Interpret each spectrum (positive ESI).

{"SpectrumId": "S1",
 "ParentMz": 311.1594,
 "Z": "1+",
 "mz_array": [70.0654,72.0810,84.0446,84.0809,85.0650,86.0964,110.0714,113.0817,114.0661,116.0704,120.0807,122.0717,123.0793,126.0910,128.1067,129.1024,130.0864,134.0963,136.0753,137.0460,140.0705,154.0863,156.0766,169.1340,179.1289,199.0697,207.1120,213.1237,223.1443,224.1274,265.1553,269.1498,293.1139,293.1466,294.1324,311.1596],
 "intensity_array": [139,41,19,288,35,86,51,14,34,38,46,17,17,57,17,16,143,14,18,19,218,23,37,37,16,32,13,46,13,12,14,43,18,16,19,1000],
 "label": ["C4H8N+","C4H10N+","C4H6NO+","C5H10N+","C5H9O+","C5H12N+","","","","C5H10NO2+ (loss of C10H13NO3)","C8H10N+ (loss of C7H13NO5)","","","C7H12NO+ (loss of C8H11NO4)","C7H14NO+ (loss of C8H9NO4)","C6H13N2O+ (loss of C9H10O4)","C6H12NO2+ (loss of C9H11NO3)","C9H12N+ (loss of C6H11NO5)","C8H10NO+ (loss of C7H13NO4)","","C7H10NO2+ (loss of C8H13NO3)","C8H12NO2+ (loss of C7H11NO3)","","C9H17N2O+ (loss of C6H6O4)","C8H19O4+ (loss of C7H4N2O)","","C11H15N2O2+ (loss of C4H8O3)","C10H17N2O3+ (loss of C5H6O2)","C12H19N2O2+ (loss of C3H4O3)","C12H18NO3+ (loss of C3H5NO2)","C14H21N2O3+ (loss of CH2O2)","C13H21N2O4+ (loss of C2H2O)","","","C15H20NO5+ (loss of NH3)","precursor"]}
Call: Best ion formula, uncertain: C15H23N2O5+. tR 45 s.

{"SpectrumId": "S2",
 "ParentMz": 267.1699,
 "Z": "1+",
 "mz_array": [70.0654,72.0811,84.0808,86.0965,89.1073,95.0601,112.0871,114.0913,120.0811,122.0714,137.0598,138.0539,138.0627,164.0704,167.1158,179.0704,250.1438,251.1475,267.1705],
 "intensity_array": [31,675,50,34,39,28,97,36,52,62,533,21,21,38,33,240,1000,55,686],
 "label": ["","C4H10N+ (loss of C10H13NO3)","C5H10N+ (loss of C9H13NO3)","","","","","","C8H10N+ (loss of C6H13NO3)","","C8H9O2+ (loss of C6H14N2O)","","","","","C10H11O3+ (loss of C4H12N2)","C14H20NO3+ (loss of NH3)","","precursor"]}
Call: The ion is C14H23N2O3+. Class: Phenols. tR 47 s.

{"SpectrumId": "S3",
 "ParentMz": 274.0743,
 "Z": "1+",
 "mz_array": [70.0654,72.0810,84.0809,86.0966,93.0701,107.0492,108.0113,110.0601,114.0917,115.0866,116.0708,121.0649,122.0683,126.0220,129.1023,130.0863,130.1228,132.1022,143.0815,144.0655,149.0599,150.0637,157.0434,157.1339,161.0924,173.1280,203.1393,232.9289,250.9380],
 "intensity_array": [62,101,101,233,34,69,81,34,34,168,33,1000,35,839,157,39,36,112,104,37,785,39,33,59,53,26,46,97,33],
 "label": ["C4H8N+","C4H10N+","C5H10N+ (loss of C6H6O5S)","C5H12N+ (loss of C6H4O5S)","","C7H7O+ (loss of C4H9NO4S)","C2H6NO2S+ (loss of C9H10O3)","","","","","C8H9O+ (loss of C3H7NO4S)","","C2H8NO3S+ (loss of C9H8O2)","","","","","","","C9H9O2+ (loss of C2H7NO3S)","","","","","","","",""]}
Call: Ion C11H16NO5S+, likely [M+H]+ of C11H15NO5S; structure open. Class: Fatty Acyls. tR 48 s.
Ranked candidates for C11H15NO5S [M+H]+: O=C(CCc1cccc(O)c1)NCCS(=O)(=O)O (in silico): 0.19; something else: 0.81

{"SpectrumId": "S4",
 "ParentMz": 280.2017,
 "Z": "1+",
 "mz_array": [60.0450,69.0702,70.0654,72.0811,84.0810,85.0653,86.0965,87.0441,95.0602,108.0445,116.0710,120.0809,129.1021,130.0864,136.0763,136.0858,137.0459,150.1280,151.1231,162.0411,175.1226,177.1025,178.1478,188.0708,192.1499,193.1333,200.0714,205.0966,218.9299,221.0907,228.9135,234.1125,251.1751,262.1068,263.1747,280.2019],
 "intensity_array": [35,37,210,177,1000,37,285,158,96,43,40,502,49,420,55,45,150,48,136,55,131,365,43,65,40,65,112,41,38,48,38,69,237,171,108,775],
 "label": ["","","C4H8N+","C4H10N+","C5H10N+ (loss of C10H16N2O2)","","C5H12N+ (loss of C10H14N2O2)","C4H7O2+ (loss of C11H19N3)","C5H7N2+ (loss of C10H19NO2)","C6H6NO+ (loss of C9H20N2O)","","C8H10N+ (loss of C7H16N2O2)","C6H13N2O+ (loss of C9H13NO)","C6H12NO2+ (loss of C9H14N2)","C8H10NO+ (loss of C7H16N2O)","","","C10H16N+ (loss of C5H10N2O2)","C9H15N2+ (loss of C6H11NO2)","","C11H15N2+ (loss of C4H11NO2)","C10H13N2O+ (loss of C5H13NO)","","","C11H18N3+ (loss of C4H8O2)","C11H17N2O+ (loss of C4H9NO)","","","","","","","C14H23N2O2+ (loss of CH3N)","","C15H23N2O2+ (loss of NH3)","precursor"]}
Call: Level 4: C15H26N3O2+. tR 48 s.

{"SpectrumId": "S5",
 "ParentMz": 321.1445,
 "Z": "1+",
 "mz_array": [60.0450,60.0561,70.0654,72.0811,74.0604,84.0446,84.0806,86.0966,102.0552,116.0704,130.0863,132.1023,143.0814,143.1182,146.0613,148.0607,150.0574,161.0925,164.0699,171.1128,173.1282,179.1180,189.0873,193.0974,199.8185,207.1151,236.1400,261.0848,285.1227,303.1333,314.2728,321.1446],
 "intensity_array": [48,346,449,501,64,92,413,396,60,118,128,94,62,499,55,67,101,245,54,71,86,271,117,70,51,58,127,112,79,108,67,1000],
 "label": ["C2H6NO+","","C4H8N+","C4H10N+","C3H8NO+","C4H6NO+","C5H10N+","C5H12N+","C4H8NO2+","C5H10NO2+","C6H12NO2+ (loss of C10H9NO3)","C6H14NO2+ (loss of C10H7NO3)","C6H11N2O2+ (loss of C10H10O3)","C7H15N2O+ (loss of C9H6O4)","","C5H10NO4+ (loss of C11H11NO)","","C6H13N2O3+ (loss of C10H8O2)","C9H10NO2+ (loss of C7H11NO3)","C8H15N2O2+ (loss of C8H6O3)","C8H17N2O2+ (loss of C8H4O3)","C10H15N2O+ (loss of C6H6O4)","C7H13N2O4+ (loss of C9H8O)","C10H13N2O2+ (loss of C6H8O3)","","","C14H20O3+•","","C16H17N2O3+ (loss of 2 H2O)","C16H19N2O4+ (loss of H2O)","","precursor"]}
Call: Best ion formula, uncertain: C16H21N2O5+. tR 52 s.

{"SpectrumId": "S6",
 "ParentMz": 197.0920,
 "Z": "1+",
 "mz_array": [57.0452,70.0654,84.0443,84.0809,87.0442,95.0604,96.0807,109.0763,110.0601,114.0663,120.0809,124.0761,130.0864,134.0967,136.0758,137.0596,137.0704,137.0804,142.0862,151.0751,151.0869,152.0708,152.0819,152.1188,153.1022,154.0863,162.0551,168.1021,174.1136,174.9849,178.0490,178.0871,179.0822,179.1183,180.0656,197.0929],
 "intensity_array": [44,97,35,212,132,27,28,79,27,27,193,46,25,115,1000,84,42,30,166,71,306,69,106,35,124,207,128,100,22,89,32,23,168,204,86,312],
 "label": ["C2H5N2+ (loss of C7H8O3)","C4H8N+ (loss of C5H5NO3)","","C5H10N+ (loss of C4H3NO3)","C4H7O2+ (loss of C5H6N2O)","","","C6H9N2+ (loss of C3H4O3)","","","C8H10N+ (loss of CH3NO3)","C7H10NO+ (loss of C2H3NO2)","","","C8H10NO+ (loss of CH3NO2)","C8H9O2+ (loss of CH4N2O)","C7H9N2O+ (loss of C2H4O2)","","C7H12NO2+ (loss of C2HNO)","","C8H11N2O+ (loss of CH2O2)","C8H10NO2+ (loss of CH3NO)","","","C8H13N2O+ (loss of CO2)","C8H12NO2+ (loss of HNCO)","C9H8NO2+ (loss of H2O + NH3)","","","","","","C9H11N2O2+ (loss of H2O)","","C9H10NO3+ (loss of NH3)","precursor"]}
Call: The ion is C9H13N2O3+. tR 53 s.

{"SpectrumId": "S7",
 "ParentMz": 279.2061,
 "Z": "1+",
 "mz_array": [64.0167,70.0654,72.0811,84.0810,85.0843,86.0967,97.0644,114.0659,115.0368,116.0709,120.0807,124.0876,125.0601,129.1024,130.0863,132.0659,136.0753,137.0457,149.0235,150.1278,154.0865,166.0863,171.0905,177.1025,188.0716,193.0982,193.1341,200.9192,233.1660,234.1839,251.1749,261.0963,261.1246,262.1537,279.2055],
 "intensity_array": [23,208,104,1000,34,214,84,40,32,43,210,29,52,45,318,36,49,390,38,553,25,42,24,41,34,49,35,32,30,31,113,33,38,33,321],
 "label": ["","C4H8N+","C4H10N+","C5H10N+ (loss of C11H17NO2)","","C5H12N+ (loss of C11H15NO2)","C6H9O+ (loss of C10H18N2O)","","","C5H10NO2+ (loss of C11H17N)","C8H10N+ (loss of C8H17NO2)","","C7H9O2+ (loss of C9H18N2)","C6H13N2O+ (loss of C10H14O)","C6H12NO2+ (loss of C10H15N)","","C8H10NO+ (loss of C8H17NO)","","","C10H16N+ (loss of C6H11NO2)","","C9H12NO2+ (loss of C7H15N)","","C10H13N2O+ (loss of C6H14O)","","C10H13N2O2+ (loss of C6H14)","","","","","C14H23N2O2+ (loss of C2H4)","","","","precursor"]}
Call: The ion is C16H27N2O2+. Class: Carboxylic acids and derivatives. tR 54 s.

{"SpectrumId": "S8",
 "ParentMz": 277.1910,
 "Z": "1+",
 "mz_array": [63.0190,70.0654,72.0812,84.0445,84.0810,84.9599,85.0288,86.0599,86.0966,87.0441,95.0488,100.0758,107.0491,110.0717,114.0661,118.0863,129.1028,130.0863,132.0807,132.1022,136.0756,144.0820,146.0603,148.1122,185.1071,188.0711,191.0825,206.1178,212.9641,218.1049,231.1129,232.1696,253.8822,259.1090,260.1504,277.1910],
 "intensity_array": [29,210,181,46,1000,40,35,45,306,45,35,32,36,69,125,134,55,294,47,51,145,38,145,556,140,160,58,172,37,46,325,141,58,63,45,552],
 "label": ["","C4H8N+","C4H10N+","C4H6NO+ (loss of C12H19NO)","C5H10N+ (loss of C11H15NO2)","","","C4H8NO+ (loss of C12H17NO)","C5H12N+ (loss of C11H13NO2)","C4H7O2+ (loss of C12H18N2)","","","","","","C5H12NO2+ (loss of C11H13N)","C6H13N2O+ (loss of C10H12O)","C6H12NO2+ (loss of C10H13N)","C9H10N+ (loss of C7H15NO2)","C6H14NO2+ (loss of C10H11N)","C8H10NO+ (loss of C8H15NO)","","C9H8NO+ (loss of C7H17NO)","C10H14N+ (loss of C6H11NO2)","","","C10H11N2O2+ (loss of C6H14)","C12H16NO2+ (loss of C4H9N)","","","","C15H22NO+ (loss of CH3NO)","","","","precursor"]}
Call: The ion is C16H25N2O2+. tR 55 s.

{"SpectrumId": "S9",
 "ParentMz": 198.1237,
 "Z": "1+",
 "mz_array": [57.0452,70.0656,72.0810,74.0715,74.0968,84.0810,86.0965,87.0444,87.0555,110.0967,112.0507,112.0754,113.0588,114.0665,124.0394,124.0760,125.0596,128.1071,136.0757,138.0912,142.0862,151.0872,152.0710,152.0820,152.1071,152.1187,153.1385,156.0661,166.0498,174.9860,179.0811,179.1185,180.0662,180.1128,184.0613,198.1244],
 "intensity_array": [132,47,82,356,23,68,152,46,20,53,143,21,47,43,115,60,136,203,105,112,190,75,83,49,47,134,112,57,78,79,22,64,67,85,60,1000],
 "label": ["C2H5N2+ (loss of C7H11NO2)","C4H8N+ (loss of C5H8N2O2)","C4H10N+ (loss of C5H6N2O2)","","C4H12N+ (loss of C5H4N2O2)","C5H10N+ (loss of C4H6N2O2)","C5H12N+ (loss of C4H4N2O2)","C4H7O2+ (loss of C5H9N3)","C3H7N2O+ (loss of C6H9NO)","C7H12N+ (loss of C2H4N2O2)","C4H6N3O+ (loss of C5H10O)","C6H10NO+ (loss of C3H6N2O)","","C4H8N3O+ (loss of C5H8O)","C6H6NO2+ (loss of C3H10N2)","C7H10NO+ (loss of C2H6N2O)","C7H9O2+ (loss of C2H7N3)","C7H14NO+ (loss of C2H2N2O)","C8H10NO+ (loss of CH6N2O)","C8H12NO+ (loss of CH4N2O)","C7H12NO2+ (loss of C2H4N2)","C8H11N2O+ (loss of CH5NO)","C8H10NO2+ (loss of CH6N2)","C7H10N3O+ (loss of C2H6O)","","C8H14N3+ (loss of CH2O2)","","","","","","","","C9H14N3O+ (loss of H2O)","","precursor"]}
Call: The ion is C9H16N3O2+. tR 56 s.

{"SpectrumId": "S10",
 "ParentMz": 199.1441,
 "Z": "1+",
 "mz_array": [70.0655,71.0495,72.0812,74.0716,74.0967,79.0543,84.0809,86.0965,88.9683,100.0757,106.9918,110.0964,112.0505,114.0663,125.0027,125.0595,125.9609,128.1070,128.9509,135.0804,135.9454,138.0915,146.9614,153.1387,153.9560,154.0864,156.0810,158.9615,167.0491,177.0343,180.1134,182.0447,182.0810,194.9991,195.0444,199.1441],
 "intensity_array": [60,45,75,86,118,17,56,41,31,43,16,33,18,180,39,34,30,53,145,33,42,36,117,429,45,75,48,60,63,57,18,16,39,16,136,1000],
 "label": ["C4H8N+ (loss of C6H11NO2)","C4H7O+ (loss of C6H12N2O)","C4H10N+ (loss of C6H9NO2)","","C4H12N+ (loss of C6H7NO2)","","C5H10N+ (loss of C5H9NO2)","C5H12N+ (loss of C5H7NO2)","","C5H10NO+ (loss of C5H9NO)","","C7H12N+ (loss of C3H7NO2)","","","","C7H9O2+ (loss of C3H10N2)","","C7H14NO+ (loss of C3H5NO)","","C9H11O+ (loss of CH8N2O)","","C8H12NO+ (loss of C2H7NO)","","C9H17N2+ (loss of CH2O2)","","C8H12NO2+ (loss of C2H7N)","","","","","","","","","","precursor"]}
Call: The ion is C10H19N2O2+. Another ion of the same compound would help confirm this. tR 61 s.

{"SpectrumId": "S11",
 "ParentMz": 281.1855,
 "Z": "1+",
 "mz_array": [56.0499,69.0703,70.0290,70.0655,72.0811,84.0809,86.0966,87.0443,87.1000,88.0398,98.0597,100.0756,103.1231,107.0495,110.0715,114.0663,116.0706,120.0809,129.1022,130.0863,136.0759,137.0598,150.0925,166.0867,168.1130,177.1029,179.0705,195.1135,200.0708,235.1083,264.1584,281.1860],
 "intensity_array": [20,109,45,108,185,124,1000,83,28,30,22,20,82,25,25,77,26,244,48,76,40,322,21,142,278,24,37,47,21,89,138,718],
 "label": ["","C5H9+","C3H4NO+","C4H8N+","C4H10N+","C5H10N+ (loss of C10H15NO3)","C5H12N+ (loss of C10H13NO3)","C4H7O2+ (loss of C11H18N2O)","","","","","C5H15N2+ (loss of C10H10O3)","","","","","C8H10N+ (loss of C7H15NO3)","C6H13N2O+ (loss of C9H12O2)","C6H12NO2+ (loss of C9H13NO)","","C8H9O2+ (loss of C7H16N2O)","","C9H12NO2+ (loss of C6H13NO)","","","","C10H15N2O2+ (loss of C5H10O)","","","C15H22NO3+ (loss of NH3)","precursor"]}
Call: Ion C15H25N2O3+, likely [M+H]+ of C15H24N2O3; structure open. tR 64 s.
Ranked candidates for C15H24N2O3 [M+H]+: COc1cc(CCC(=O)NCCCCCN)ccc1O (in silico): 0.19; something else: 0.81

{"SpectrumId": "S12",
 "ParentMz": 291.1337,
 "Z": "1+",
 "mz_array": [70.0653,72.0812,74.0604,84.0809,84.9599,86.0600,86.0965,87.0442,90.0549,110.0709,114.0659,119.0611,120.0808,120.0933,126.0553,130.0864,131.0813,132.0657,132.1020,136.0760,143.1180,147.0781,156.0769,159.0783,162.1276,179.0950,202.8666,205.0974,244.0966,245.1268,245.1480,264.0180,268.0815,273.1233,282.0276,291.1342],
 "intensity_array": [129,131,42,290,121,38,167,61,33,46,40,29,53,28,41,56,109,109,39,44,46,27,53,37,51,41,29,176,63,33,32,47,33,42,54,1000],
 "label": ["C4H8N+","C4H10N+","C3H8NO+","C5H10N+","","C4H8NO+","C5H12N+","C4H7O2+","C3H8NO2+","","","C7H7N2+ (loss of C8H12O4)","C8H10N+ (loss of C7H9NO4)","","C6H8NO2+ (loss of C9H11NO2)","C6H12NO2+ (loss of C9H7NO2)","C5H11N2O2+ (loss of C10H8O2)","C5H10NO3+ (loss of C10H9NO)","C6H14NO2+ (loss of C9H5NO2)","C8H10NO+ (loss of C7H9NO3)","C7H15N2O+ (loss of C8H4O3)","","","","C11H16N+ (loss of C4H3NO4)","C10H13NO2+•","","C11H13N2O2+ (loss of C4H6O2)","C14H14NO3+ (loss of CH5NO)","","","","","C15H17N2O3+ (loss of H2O)","","precursor"]}
Call: Ion C15H19N2O4+, likely [M+H]+ of C15H18N2O4; structure open. tR 64 s.

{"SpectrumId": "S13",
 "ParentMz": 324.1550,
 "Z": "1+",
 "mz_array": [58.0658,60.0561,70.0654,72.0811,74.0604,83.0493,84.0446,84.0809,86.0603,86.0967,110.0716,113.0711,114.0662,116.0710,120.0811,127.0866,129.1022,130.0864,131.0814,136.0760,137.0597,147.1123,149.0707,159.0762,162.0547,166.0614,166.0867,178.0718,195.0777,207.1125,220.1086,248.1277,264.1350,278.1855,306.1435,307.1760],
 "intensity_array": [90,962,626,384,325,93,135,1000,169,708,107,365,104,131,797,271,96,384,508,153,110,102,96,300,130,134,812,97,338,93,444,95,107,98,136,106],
 "label": ["C3H8N+","","C4H8N+","C4H10N+","C3H8NO+","C5H7O+","C4H6NO+","C5H10N+","C4H8NO+","C5H12N+","C5H8N3+","C5H9N2O+","C4H8N3O+","C5H10NO2+","C8H10N+","C6H11N2O+ (loss of C9H11NO4)","C6H13N2O+ (loss of C9H9NO4)","C6H12NO2+ (loss of C9H10N2O3)","C5H11N2O2+ (loss of C10H11NO3)","C8H10NO+ (loss of C7H12N2O4)","C8H9O2+ (loss of C7H13N3O3)","C6H15N2O2+ (loss of C9H7NO3)","C8H9N2O+ (loss of C7H13NO4)","C6H11N2O3+ (loss of C9H11NO2)","C9H8NO2+ (loss of C6H14N2O3)","C7H8N3O2+ (loss of C8H14O3)","C9H12NO2+ (loss of C6H10N2O3)","C6H12NO5+ (loss of C9H10N2)","","C11H15N2O2+ (loss of C4H7NO3)","C11H14N3O2+ (loss of C4H8O3)","C14H18NO3+ (loss of CH4N2O2)","C13H18N3O3+ (loss of C2H4O2)","","C15H20N3O4+ (loss of H2O)",""]}
Call: Ion C15H22N3O5+, likely [M+H]+ of C15H21N3O5; structure open. tR 66 s.
Ranked candidates for C15H21N3O5 [M+H]+: Gly-Thr-Phe, CC(O)C(NC(=O)CN)C(=O)NC(Cc1ccccc1)C(=O)O: 0.35; Thr-Gly-Phe, CC(O)C(N)C(=O)NCC(=O)NC(Cc1ccccc1)C(=O)O: 0.08; something else: 0.57

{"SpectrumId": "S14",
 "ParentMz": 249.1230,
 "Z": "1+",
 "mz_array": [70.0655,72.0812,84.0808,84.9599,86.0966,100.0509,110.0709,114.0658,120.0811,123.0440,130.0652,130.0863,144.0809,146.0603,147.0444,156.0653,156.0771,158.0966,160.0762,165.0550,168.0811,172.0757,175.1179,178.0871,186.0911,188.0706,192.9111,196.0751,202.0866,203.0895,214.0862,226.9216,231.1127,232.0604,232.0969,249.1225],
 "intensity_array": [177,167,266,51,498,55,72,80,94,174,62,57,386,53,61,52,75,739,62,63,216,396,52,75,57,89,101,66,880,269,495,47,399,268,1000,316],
 "label": ["C4H8N+ (loss of C9H9NO3)","C4H10N+ (loss of C9H7NO3)","C5H10N+ (loss of C8H7NO3)","","C5H12N+ (loss of C8H5NO3)","","","","C8H10N+ (loss of C5H7NO3)","C7H7O2+ (loss of C6H10N2O)","C9H8N+ (loss of C4H9NO3)","C6H12NO2+ (loss of C7H5NO)","C10H10N+ (loss of C3H7NO3)","C9H8NO+ (loss of C4H9NO2)","C9H7O2+ (loss of C4H10N2O)","C7H10NO3+ (loss of C6H7N)","","C11H12N+ (loss of C2H5NO3)","C10H10NO+ (loss of C3H7NO2)","C9H9O3+ (loss of C4H8N2)","C12H10N+ (loss of CH7NO3)","C11H10NO+ (loss of C2H7NO2)","","C10H12NO2+ (loss of C3H5NO)","C12H12NO+ (loss of CH5NO2)","C11H10NO2+ (loss of C2H7NO)","","C13H10NO+ (loss of 2 H2O + NH3)","C12H12NO2+ (loss of CH5NO)","","C13H12NO2+ (loss of H2O + NH3)","","C13H15N2O2+ (loss of H2O)","","C13H14NO3+ (loss of NH3)","precursor"]}
Call: The ion is C13H17N2O3+. tR 66 s.

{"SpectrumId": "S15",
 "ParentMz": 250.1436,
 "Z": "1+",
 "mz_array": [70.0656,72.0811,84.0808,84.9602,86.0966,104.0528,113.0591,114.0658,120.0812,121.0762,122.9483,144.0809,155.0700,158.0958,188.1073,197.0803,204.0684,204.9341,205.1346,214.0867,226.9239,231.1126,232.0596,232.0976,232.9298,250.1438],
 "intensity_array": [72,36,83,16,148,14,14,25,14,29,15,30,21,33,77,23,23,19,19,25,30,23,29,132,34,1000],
 "label": ["C4H8N+ (loss of C10H12O3)","C4H10N+ (loss of C10H10O3)","C5H10N+ (loss of C9H10O3)","","C5H12N+ (loss of C9H8O3)","","C6H9O2+ (loss of C8H11NO)","","C8H10N+ (loss of C6H10O3)","","","C10H10N+ (loss of C4H10O3)","C8H11O3+ (loss of C6H9N)","C11H12N+ (loss of C3H8O3)","C12H14NO+ (loss of C2H6O2)","","","","","","","","","","","precursor"]}
Call: The ion is C14H20NO3+. tR 68 s.

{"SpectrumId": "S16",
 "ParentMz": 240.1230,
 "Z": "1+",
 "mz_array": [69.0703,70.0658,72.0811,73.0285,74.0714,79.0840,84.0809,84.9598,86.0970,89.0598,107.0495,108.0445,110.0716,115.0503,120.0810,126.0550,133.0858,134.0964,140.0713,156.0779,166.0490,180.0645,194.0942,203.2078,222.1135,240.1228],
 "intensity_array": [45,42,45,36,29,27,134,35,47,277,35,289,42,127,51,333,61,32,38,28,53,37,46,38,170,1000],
 "label": ["C5H9+ (loss of C7H9NO4)","C4H8N+ (loss of C8H10O4)","C4H10N+ (loss of C8H8O4)","C3H5O2+ (loss of C9H13NO2)","","","C5H10N+ (loss of C7H8O4)","","C5H12N+ (loss of C7H6O4)","C4H9O2+ (loss of C8H9NO2)","C7H7O+ (loss of C5H11NO3)","C6H6NO+ (loss of C6H12O3)","","","C8H10N+ (loss of C4H8O4)","C6H8NO2+ (loss of C6H10O2)","C6H13O3+ (loss of C6H5NO)","C9H12N+ (loss of C3H6O4)","C7H10NO2+ (loss of C5H8O2)","","C8H8NO3+ (loss of C4H10O)","","C11H14O3+•","","C12H16NO3+ (loss of H2O)","precursor"]}
Call: The ion is C12H18NO4+. tR 73 s.

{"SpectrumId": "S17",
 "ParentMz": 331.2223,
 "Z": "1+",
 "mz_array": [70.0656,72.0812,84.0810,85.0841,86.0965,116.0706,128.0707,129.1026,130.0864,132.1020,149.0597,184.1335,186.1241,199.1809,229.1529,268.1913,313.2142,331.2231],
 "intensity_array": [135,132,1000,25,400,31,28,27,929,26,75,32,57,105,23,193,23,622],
 "label": ["C4H8N+","C4H10N+","C5H10N+","","C5H12N+","C5H10NO2+","C6H10NO2+","C6H13N2O+","C6H12NO2+","","","C10H18NO2+ (loss of C6H13NO3)","","","","C15H26NO3+ (loss of CH5NO2)","","precursor"]}
Call: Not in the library, but it fragments like Lys-C8:0 (CCCCCCCC(=O)NC(CCCCN)C(=O)O) offset by +58.0055 = +C2H2O2. So [M+H]+ of C16H30N2O5. The scaffold is a hypothesis. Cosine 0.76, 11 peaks. tR 74 s.

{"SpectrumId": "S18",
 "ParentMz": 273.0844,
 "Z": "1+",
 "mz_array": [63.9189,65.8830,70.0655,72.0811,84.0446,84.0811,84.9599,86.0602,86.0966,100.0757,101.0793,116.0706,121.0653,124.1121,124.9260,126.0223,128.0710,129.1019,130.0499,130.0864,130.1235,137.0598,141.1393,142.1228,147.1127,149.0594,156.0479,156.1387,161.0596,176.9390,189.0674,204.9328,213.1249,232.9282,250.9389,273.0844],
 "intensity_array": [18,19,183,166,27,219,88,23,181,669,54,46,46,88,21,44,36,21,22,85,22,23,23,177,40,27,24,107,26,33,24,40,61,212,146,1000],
 "label": ["","","C4H8N+","C4H10N+","C4H6NO+ (loss of C8H8NNaO3)","C5H10N+ (loss of C7H4NNaO4)","","","","C5H10NO+ (loss of C7H4NNaO3)","","C5H10NO2+ (loss of C7H4NNaO2)","C8H9O+ (loss of C4H5N2NaO3)","","","","C6H10NO2+ (loss of C6H4NNaO2)","","","C6H12NO2+ (loss of C6H2NNaO2)","","","","","","","","","","","","","","","","precursor"]}
Call: The ion is C12H14N2NaO4+. Another ion of the same compound would help confirm this. tR 74 s.
